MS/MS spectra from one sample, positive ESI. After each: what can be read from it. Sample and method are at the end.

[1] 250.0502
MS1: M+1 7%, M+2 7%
62.0755 18
144.9254 29
160.9670 100 C3H6KO3S+ (loss of C4H11NO)
230.9705 23
250.0528 49 precursor
Result: Ion formula C7H17KNO4S+; adduct and structure open. This ion alone may not settle the call. (p = 0.96). RT = 15.7 min Energy setting: 35.

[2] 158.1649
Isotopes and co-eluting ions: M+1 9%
58.0658 8 C3H8N+
70.0657 57 C4H8N+ (loss of C4H12N2)
72.0814 100 C4H10N+ (loss of C4H10N2)
84.0813 82 C5H10N+ (loss of C3H10N2)
86.0970 7 C5H12N+ (loss of C3H8N2)
89.1078 88 C4H13N2+ (loss of C4H7N)
98.0968 19 C6H12N+ (loss of C2H8N2)
110.0966 7
115.1234 19 C6H15N2+ (loss of C2H5N)
158.1653 10 precursor
Result: Ion C8H20N3+, likely [M+H]+ of C8H19N3; structure open. (p = 0.96). RT = 14.7 min Energy setting: 35.
Possible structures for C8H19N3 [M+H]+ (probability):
- NCC=CCNCCCCN (in silico), p=0.15
- CNCCCNCC=CCN (in silico), p=0.03
- not listed, p=0.82

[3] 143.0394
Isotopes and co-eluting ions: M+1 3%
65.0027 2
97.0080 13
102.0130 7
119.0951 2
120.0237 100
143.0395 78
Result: Unassigned. RT = 18.1 min Energy setting: 35.

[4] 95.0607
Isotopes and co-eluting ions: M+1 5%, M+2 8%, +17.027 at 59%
54.0344 2 C3H4N+ (loss of C2H3N)
55.0551 1 C4H7+ (loss of CN2)
67.0549 13
68.0501 15 C4H6N+ (loss of HCN)
93.0701 2
95.0608 100 precursor
Result: Ion C5H7N2+, likely [M+H]+ of C5H6N2; structure open. (p = 0.93). RT = 16.5 min Energy setting: 35.
Possible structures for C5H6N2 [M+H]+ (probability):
- 2-methylpyrazine, Cc1cnccn1, p=0.37
- not listed, p=0.63

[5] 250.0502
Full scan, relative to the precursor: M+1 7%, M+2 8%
77.0456 4
127.1308 4
160.9668 100 C3H6KO3S+ (loss of C4H11NO)
250.0508 54 precursor
Result: Ion formula C7H17KNO4S+; adduct and structure open. This ion alone may not settle the call. (p = 0.98). RT = 16.1 min Energy setting: 35.

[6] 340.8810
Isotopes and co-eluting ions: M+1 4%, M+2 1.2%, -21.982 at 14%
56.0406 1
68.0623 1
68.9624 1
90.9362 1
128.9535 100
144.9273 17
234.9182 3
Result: Unassigned. RT = 15.7 min Energy setting: 35.

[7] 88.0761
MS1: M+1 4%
68.0498 1
70.0658 27 C4H8N+ (loss of H2O)
88.0761 100 precursor
Result: Ion C4H10NO+, likely [M+H]+ of C4H9NO; structure open. (p = 0.97). RT = 15.3 min Energy setting: 35.
Possible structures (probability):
- 2-(1-Aziridinyl)ethanol, OCCN1CC1 as [M+H]+, p=0.09
- Morpholine, C1COCCN1 as [M+H]+, p=0.06
- Diethanolamine, OCCNCCO as [M+H-H2O]+, p=0.05
- pyrrolidin-3-ol, OC1CCNC1 as [M+H]+, p=0.04
- not listed, p=0.76

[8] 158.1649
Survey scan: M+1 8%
58.0658 10 C3H8N+
70.0658 50 C4H8N+ (loss of C4H12N2)
72.0814 79 C4H10N+ (loss of C4H10N2)
84.0813 84 C5H10N+ (loss of C3H10N2)
89.1077 100 C4H13N2+ (loss of C4H7N)
98.0966 15 C6H12N+ (loss of C2H8N2)
102.0918 11
112.0760 19
115.1232 15 C6H15N2+ (loss of C2H5N)
158.1654 13 precursor
Result: Ion C8H20N3+, likely [M+H]+ of C8H19N3; structure open. (p = 0.95). RT = 14.2 min Energy setting: 35.
Possible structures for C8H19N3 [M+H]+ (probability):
- NCC=CCNCCCCN (in silico), p=0.15
- CNCCCNCC=CCN (in silico), p=0.03
- not listed, p=0.82

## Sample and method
Source: Mus musculus
Acquired on: Thermo Q Exactive Orbitrap
Preparation in this study: Tissue homogenized in cold 80% methanol, dried, reconstituted in 50% acetonitrile; HILIC (ZIC-pHILIC) on Vanquish UHPLC with Q Exactive, polarity switching, 13C-glucose tracing.
Method: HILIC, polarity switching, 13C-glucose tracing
Genotype: wild type
Material: placenta
Sample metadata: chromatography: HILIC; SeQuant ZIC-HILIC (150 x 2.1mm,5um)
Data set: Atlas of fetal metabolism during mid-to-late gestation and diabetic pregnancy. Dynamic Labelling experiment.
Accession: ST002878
